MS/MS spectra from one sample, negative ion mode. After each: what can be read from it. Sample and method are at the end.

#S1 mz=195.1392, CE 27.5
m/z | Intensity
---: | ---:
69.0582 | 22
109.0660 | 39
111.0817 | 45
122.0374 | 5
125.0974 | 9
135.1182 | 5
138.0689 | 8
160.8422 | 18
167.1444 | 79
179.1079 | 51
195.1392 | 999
Composition C12H19O2-; not identified further.
Assigned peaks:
  195.1392 = C12H19O2- precursor
  179.1079 = C11H15O2-
  167.1444 = C11H19O-
  138.0689 = C8H10O2-•
  135.1182 = C10H15-
  125.0974 = C8H13O-
  111.0817 = C7H11O-
  109.0660 = C7H9O-

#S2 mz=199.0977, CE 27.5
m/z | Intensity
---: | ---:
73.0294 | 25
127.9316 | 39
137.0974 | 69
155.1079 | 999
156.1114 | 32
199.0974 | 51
Composition C10H15O4-; not identified further.
Assigned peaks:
  199.0974 = C10H15O4- precursor
  155.1079 = C9H15O2-
  137.0974 = C9H13O-

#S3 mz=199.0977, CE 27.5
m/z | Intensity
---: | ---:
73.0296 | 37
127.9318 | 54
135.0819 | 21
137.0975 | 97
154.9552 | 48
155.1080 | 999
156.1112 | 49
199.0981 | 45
Composition C10H15O4-; not identified further.
Assigned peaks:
  199.0981 = C10H15O4- precursor
  155.1080 = C9H15O2-
  137.0975 = C9H13O-

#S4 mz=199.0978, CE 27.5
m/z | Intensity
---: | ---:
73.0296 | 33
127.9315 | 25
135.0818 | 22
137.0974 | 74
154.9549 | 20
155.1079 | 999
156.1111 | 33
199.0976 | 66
Composition C10H15O4-; not identified further.
Assigned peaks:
  199.0976 = C10H15O4- precursor
  155.1079 = C9H15O2-
  137.0974 = C9H13O-

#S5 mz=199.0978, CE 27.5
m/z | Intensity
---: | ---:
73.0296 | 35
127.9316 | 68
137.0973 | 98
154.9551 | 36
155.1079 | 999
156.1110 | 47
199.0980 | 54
Composition C10H15O4-; not identified further.
Assigned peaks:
  199.0980 = C10H15O4- precursor
  155.1079 = C9H15O2-
  137.0973 = C9H13O-

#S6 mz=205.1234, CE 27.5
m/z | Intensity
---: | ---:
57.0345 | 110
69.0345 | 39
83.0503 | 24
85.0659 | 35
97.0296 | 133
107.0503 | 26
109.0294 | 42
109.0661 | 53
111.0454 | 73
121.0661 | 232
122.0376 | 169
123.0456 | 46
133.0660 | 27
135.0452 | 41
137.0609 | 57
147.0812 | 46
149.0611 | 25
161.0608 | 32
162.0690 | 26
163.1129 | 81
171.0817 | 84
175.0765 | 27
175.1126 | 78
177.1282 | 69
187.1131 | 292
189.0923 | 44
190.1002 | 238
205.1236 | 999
Composition C13H17O2-; not identified further.
Assigned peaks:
  205.1236 = C13H17O2- precursor
  190.1002 = C12H14O2-•
  189.0923 = C12H13O2-
  187.1131 = C13H15O-
  177.1282 = C12H17O-
  175.1126 = C12H15O-
  175.0765 = C11H11O2-
  171.0817 = C12H11O-
  163.1129 = C11H15O-
  161.0608 = C10H9O2-
  149.0611 = C9H9O2-
  147.0812 = C10H11O-
  137.0609 = C8H9O2-
  135.0452 = C8H7O2-
  133.0660 = C9H9O-
  123.0456 = C7H7O2-
  122.0376 = C7H6O2-•
  121.0661 = C8H9O-
  111.0454 = C6H7O2-
  109.0661 = C7H9O-
  109.0294 = C6H5O2-
  107.0503 = C7H7O-
  97.0296 = C5H5O2-
  85.0659 = C5H9O-
  83.0503 = C5H7O-
  69.0345 = C4H5O-
  57.0345 = C3H5O-

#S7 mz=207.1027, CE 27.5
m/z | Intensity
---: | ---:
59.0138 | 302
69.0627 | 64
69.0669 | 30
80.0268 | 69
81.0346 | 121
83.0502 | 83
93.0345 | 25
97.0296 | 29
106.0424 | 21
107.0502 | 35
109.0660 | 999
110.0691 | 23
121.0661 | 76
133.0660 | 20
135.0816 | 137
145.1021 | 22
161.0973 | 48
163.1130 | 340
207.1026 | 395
Composition C12H15O3-; not identified further.
Assigned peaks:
  207.1026 = C12H15O3- precursor
  163.1130 = C11H15O-
  161.0973 = C11H13O-
  135.0816 = C9H11O-
  121.0661 = C8H9O-
  109.0660 = C7H9O-
  83.0502 = C5H7O-
  81.0346 = C5H5O-
  59.0138 = C2H3O2-

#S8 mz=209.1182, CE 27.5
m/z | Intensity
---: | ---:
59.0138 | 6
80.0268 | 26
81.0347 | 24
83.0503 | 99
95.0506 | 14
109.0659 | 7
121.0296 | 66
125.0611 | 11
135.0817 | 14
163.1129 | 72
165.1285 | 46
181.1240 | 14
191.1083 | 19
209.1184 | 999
Composition C12H17O3-; not identified further.
Assigned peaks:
  209.1184 = C12H17O3- precursor
  191.1083 = C12H15O2-
  181.1240 = C11H17O2-
  165.1285 = C11H17O-
  163.1129 = C11H15O-
  135.0817 = C9H11O-
  125.0611 = C7H9O2-
  121.0296 = C7H5O2-
  109.0659 = C7H9O-
  95.0506 = C6H7O-
  83.0503 = C5H7O-
  81.0347 = C5H5O-
  80.0268 = C5H4O-•
  59.0138 = C2H3O2-

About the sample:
Organism listed for the study: Schisandra chinensis
Mass spectrometer: Q Exactive
Project: Reference metabolome of Schisandra chinensis, several tissues, redundant spectra removed
